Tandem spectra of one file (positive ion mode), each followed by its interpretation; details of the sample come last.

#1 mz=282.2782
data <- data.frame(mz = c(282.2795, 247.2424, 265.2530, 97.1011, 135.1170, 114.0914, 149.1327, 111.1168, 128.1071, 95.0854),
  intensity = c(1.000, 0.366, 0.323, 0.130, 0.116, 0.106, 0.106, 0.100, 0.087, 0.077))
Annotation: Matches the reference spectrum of FA 18:1 amide: C18H35NO, ion [M+H]+. Compound class: fatty acid amide. It comes off at 44.7 min.
Assigned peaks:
- 95.0854 = C7H11+
- 97.1011 = C7H13+
- 111.1168 = C8H15+
- 114.0914 = C6H12NO+
- 128.1071 = C7H14NO+
- 135.1170 = C10H15+
- 149.1327 = C11H17+
- 247.2424 = C18H31+ (loss of H2O + NH3)
- 265.2530 = C18H33O+ (loss of NH3)
- 282.2795 = precursor

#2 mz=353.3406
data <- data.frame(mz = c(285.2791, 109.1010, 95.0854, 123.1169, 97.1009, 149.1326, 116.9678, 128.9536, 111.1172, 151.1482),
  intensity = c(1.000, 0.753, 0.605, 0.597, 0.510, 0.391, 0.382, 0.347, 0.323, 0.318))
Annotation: Likely formula C23H44O2 ([M+H]+, ion C23H45O2+). Confidence 0.74. It comes off at 43.8 min.
Assigned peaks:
- 95.0854 = C7H11+
- 97.1009 = C7H13+
- 109.1010 = C8H13+
- 111.1172 = C8H15+
- 123.1169 = C9H15+
- 149.1326 = C11H17+
- 151.1482 = C11H19+
- 285.2791 = C18H37O2+ (loss of C5H8)

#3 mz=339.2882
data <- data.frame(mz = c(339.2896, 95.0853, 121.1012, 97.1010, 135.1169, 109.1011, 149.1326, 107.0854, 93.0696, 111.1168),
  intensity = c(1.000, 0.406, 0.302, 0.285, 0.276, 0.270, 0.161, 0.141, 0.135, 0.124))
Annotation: The ion is C21H39O3+. Confidence 1.00. It comes off at 47.1 min.
Assigned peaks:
- 93.0696 = C7H9+
- 95.0853 = C7H11+
- 97.1010 = C7H13+
- 107.0854 = C8H11+
- 109.1011 = C8H13+
- 111.1168 = C8H15+
- 121.1012 = C9H13+
- 135.1169 = C10H15+
- 149.1326 = C11H17+
- 339.2896 = precursor

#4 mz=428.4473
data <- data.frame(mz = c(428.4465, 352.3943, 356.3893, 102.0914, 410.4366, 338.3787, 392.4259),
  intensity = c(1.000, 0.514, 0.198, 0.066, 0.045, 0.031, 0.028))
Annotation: The ion is C27H58NO2+. Confidence 0.97. It comes off at 45.9 min.
Assigned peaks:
- 102.0914 = C5H12NO+
- 338.3787 = C23H48N+ (loss of C4H10O2)
- 352.3943 = C24H50N+ (loss of C3H8O2)
- 356.3893 = C23H50NO+ (loss of C4H8O)
- 392.4259 = C27H54N+ (loss of 2 H2O)
- 410.4366 = C27H56NO+ (loss of H2O)
- 428.4465 = precursor

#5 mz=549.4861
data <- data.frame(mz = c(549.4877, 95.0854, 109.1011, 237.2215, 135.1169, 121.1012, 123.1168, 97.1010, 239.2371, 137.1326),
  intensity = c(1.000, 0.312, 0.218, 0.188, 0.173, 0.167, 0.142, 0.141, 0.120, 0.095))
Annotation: Likely formula C35H66O5 ([M+H-H2O]+, ion C35H65O4+). Confidence 0.92. It comes off at 43.3 min.
Assigned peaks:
- 95.0854 = C7H11+
- 97.1010 = C7H13+
- 109.1011 = C8H13+
- 121.1012 = C9H13+
- 123.1168 = C9H15+
- 135.1169 = C10H15+
- 137.1326 = C10H17+
- 237.2215 = C16H29O+
- 239.2371 = C16H31O+
- 549.4877 = precursor

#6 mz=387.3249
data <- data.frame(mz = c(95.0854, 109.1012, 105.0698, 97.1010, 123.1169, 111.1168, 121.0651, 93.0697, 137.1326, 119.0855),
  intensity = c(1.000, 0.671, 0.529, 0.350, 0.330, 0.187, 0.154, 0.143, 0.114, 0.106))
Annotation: The ion is C26H43O2+. Confidence 0.99. It comes off at 44.1 min.
Ranked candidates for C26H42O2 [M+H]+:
- 2-phenylethenyl octadecanoate, CCCCCCCCCCCCCCCCCC(=O)OC=Cc1ccccc1 39%
- 1-Phenyl-1,3-eicosanedione, CCCCCCCCCCCCCCCCCC(=O)CC(=O)c1ccccc1 13%
- (4-ethenylphenyl) octadecanoate, C=Cc1ccc(OC(=O)CCCCCCCCCCCCCCCCC)cc1 7%
- not listed 41%
Assigned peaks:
- 93.0697 = C7H9+
- 95.0854 = C7H11+
- 97.1010 = C7H13+
- 105.0698 = C8H9+
- 109.1012 = C8H13+
- 111.1168 = C8H15+
- 119.0855 = C9H11+
- 121.0651 = C8H9O+
- 123.1169 = C9H15+
- 137.1326 = C10H17+

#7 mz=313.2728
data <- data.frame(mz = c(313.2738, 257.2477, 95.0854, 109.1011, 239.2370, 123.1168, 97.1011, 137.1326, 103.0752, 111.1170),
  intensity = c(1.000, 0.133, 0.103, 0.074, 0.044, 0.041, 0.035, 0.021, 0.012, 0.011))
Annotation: The ion is C19H37O3+. Class: Glycerolipids. Confidence 1.00. It comes off at 47.1 min.
Assigned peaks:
- 95.0854 = C7H11+
- 97.1011 = C7H13+
- 103.0752 = C5H11O2+
- 109.1011 = C8H13+
- 111.1170 = C8H15+
- 123.1168 = C9H15+
- 137.1326 = C10H17+
- 239.2370 = C16H31O+ (loss of C3H6O2)
- 257.2477 = C16H33O2+ (loss of C3H4O)
- 313.2738 = precursor

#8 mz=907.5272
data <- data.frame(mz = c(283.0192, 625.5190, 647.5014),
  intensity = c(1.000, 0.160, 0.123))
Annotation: Likely formula C47H81O13P ([M+Na]+, ion C47H81NaO13P+). Class: Glycerophospholipids. Confidence 0.98. It comes off at 45.2 min.
Assigned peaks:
- 283.0192 = C6H13NaO9P+

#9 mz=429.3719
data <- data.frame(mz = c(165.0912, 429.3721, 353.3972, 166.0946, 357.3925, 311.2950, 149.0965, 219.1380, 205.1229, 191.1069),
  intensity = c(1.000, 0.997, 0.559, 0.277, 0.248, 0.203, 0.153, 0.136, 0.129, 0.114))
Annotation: The ion is C29H49O2+. Class: Prenol lipids. Confidence 0.92. It comes off at 46.6 min.
Ranked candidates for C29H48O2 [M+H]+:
- CC(C)=CCCC(C)CCCC(C)CCCC1(C)CCc2c(C)c(O)c(C)c(C)c2O1 30%
- Cc1c(C)c2c(c(C)c1O)CCC(C)(CCCC(C)CCCC(C)CCC1CC1C)O2 3%
- not listed 67%
Assigned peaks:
- 149.0965 = C10H13O+
- 165.0912 = C10H13O2+
- 191.1069 = C12H15O2+
- 205.1229 = C13H17O2+
- 219.1380 = C14H19O2+
- 311.2950 = C20H39O2+
- 429.3721 = precursor

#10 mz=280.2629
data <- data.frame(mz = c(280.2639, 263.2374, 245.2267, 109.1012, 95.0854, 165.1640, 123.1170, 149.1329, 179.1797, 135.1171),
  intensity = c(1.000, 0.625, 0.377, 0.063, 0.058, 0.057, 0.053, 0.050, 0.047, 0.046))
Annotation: The ion is C18H34NO+. Class: Fatty Acyls. Confidence 1.00. It comes off at 43.4 min.
Assigned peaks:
- 95.0854 = C7H11+
- 109.1012 = C8H13+
- 123.1170 = C9H15+
- 135.1171 = C10H15+
- 149.1329 = C11H17+
- 165.1640 = C12H21+
- 179.1797 = C13H23+
- 245.2267 = C18H29+ (loss of H2O + NH3)
- 263.2374 = C18H31O+ (loss of NH3)
- 280.2639 = precursor

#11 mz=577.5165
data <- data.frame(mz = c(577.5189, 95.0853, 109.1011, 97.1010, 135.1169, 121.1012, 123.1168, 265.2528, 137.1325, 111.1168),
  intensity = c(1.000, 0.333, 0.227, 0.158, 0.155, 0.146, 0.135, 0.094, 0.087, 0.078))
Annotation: The ion is C37H69O4+. Class: Glycerolipids. Confidence 1.00. It comes off at 49.6 min.
Assigned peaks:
- 95.0853 = C7H11+
- 97.1010 = C7H13+
- 109.1011 = C8H13+
- 111.1168 = C8H15+
- 121.1012 = C9H13+
- 123.1168 = C9H15+
- 135.1169 = C10H15+
- 137.1325 = C10H17+
- 265.2528 = C18H33O+
- 577.5189 = precursor

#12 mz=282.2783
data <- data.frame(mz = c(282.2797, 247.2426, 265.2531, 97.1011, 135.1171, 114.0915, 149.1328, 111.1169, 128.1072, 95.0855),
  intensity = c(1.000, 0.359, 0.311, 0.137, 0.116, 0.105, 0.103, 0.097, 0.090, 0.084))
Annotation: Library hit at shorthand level: FA 18:1 amide | C18H35NO | [M+H]+. It comes off at 46.8 min.
Assigned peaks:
- 95.0855 = C7H11+
- 97.1011 = C7H13+
- 111.1169 = C8H15+
- 114.0915 = C6H12NO+
- 128.1072 = C7H14NO+
- 135.1171 = C10H15+
- 149.1328 = C11H17+
- 247.2426 = C18H31+ (loss of H2O + NH3)
- 265.2531 = C18H33O+ (loss of NH3)
- 282.2797 = precursor

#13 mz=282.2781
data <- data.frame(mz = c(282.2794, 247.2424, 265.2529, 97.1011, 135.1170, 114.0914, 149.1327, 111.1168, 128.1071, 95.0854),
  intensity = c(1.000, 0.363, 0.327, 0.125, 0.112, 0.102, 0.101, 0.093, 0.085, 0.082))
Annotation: FA 18:1 amide, C18H35NO, [M+H]+ (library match). It comes off at 48.9 min.
Assigned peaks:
- 95.0854 = C7H11+
- 97.1011 = C7H13+
- 111.1168 = C8H15+
- 114.0914 = C6H12NO+
- 128.1071 = C7H14NO+
- 135.1170 = C10H15+
- 149.1327 = C11H17+
- 247.2424 = C18H31+ (loss of H2O + NH3)
- 265.2529 = C18H33O+ (loss of NH3)
- 282.2794 = precursor

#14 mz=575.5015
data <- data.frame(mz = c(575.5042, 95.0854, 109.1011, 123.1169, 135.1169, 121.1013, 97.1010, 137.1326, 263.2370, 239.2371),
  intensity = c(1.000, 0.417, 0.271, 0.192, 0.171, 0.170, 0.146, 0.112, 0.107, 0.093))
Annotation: The ion is C37H67O4+. Class: Glycerolipids. Confidence 0.99. It comes off at 44.7 min.
Assigned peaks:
- 95.0854 = C7H11+
- 97.1010 = C7H13+
- 109.1011 = C8H13+
- 121.1013 = C9H13+
- 123.1169 = C9H15+
- 135.1169 = C10H15+
- 137.1326 = C10H17+
- 239.2371 = C16H31O+
- 263.2370 = C18H31O+
- 575.5042 = precursor

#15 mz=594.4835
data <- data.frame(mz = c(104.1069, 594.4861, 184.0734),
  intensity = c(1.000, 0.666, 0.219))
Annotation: The ion is C32H69NO6P+. Class: Glycerophospholipids. Confidence 1.00. It comes off at 48.8 min.
Assigned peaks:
- 104.1069 = C5H14NO+
- 184.0734 = C5H15NO4P+
- 594.4861 = precursor

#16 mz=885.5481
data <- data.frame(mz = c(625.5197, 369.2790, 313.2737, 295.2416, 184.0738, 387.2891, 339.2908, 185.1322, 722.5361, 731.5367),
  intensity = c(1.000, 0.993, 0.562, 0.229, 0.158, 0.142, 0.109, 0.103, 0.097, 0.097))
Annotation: Likely formula C47H81O13P ([M+H]+, ion C47H82O13P+). Class: Glycerophospholipids. Confidence 0.92. It comes off at 45.2 min.
Assigned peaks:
- 184.0738 = C9H12O4+•
- 185.1322 = C14H17+
- 295.2416 = C22H31+
- 313.2737 = C19H37O3+
- 339.2908 = C21H39O3+
- 369.2790 = C25H37O2+
- 387.2891 = C25H39O3+
- 731.5367 = C44H76O6P+

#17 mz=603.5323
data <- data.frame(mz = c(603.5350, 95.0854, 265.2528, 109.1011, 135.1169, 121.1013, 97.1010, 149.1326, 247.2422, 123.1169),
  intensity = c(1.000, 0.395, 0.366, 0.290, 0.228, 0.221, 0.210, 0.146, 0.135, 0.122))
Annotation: Likely formula C39H72O5 ([M+H-H2O]+, ion C39H71O4+). Class: Glycerolipids. Confidence 0.96. It comes off at 49.2 min.
Assigned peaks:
- 95.0854 = C7H11+
- 97.1010 = C7H13+
- 109.1011 = C8H13+
- 121.1013 = C9H13+
- 123.1169 = C9H15+
- 135.1169 = C10H15+
- 149.1326 = C11H17+
- 247.2422 = C18H31+
- 265.2528 = C18H33O+
- 603.5350 = precursor

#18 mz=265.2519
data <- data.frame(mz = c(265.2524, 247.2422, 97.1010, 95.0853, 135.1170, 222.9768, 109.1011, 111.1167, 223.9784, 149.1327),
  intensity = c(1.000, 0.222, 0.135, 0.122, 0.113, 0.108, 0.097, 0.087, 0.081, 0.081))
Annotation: The ion is C18H33O+. Confidence 1.00. It comes off at 42.9 min.
Assigned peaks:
- 95.0853 = C7H11+
- 97.1010 = C7H13+
- 109.1011 = C8H13+
- 111.1167 = C8H15+
- 135.1170 = C10H15+
- 149.1327 = C11H17+
- 247.2422 = C18H31+ (loss of H2O)
- 265.2524 = precursor

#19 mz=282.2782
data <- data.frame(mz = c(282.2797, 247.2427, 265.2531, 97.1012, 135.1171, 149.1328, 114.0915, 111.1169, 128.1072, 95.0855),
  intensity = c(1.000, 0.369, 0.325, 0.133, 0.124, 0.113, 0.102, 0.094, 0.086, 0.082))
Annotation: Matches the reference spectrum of FA 18:1 amide: C18H35NO, ion [M+H]+. Double-bond position and branching are not determined. It comes off at 47.8 min.
Assigned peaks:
- 95.0855 = C7H11+
- 97.1012 = C7H13+
- 111.1169 = C8H15+
- 114.0915 = C6H12NO+
- 128.1072 = C7H14NO+
- 135.1171 = C10H15+
- 149.1328 = C11H17+
- 247.2427 = C18H31+ (loss of H2O + NH3)
- 265.2531 = C18H33O+ (loss of NH3)
- 282.2797 = precursor

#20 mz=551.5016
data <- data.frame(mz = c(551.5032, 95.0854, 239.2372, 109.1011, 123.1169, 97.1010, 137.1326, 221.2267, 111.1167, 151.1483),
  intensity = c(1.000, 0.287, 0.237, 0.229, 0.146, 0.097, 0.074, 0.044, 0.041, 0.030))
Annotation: The ion is C35H67O4+. Confidence 1.00. It comes off at 47.9 min.
Assigned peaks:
- 95.0854 = C7H11+
- 97.1010 = C7H13+
- 109.1011 = C8H13+
- 111.1167 = C8H15+
- 123.1169 = C9H15+
- 137.1326 = C10H17+
- 151.1483 = C11H19+
- 221.2267 = C16H29+
- 239.2372 = C16H31O+
- 551.5032 = precursor

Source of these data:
Sample origin: Homo sapiens
Instrument: LTQ Orbitrap Velos
Method: lipidomics, positive mode
Time: 12 hours
Material: Calu-3 2B4 cells
Treatment: MERS-CoV delta16 mutant infection
Dataset: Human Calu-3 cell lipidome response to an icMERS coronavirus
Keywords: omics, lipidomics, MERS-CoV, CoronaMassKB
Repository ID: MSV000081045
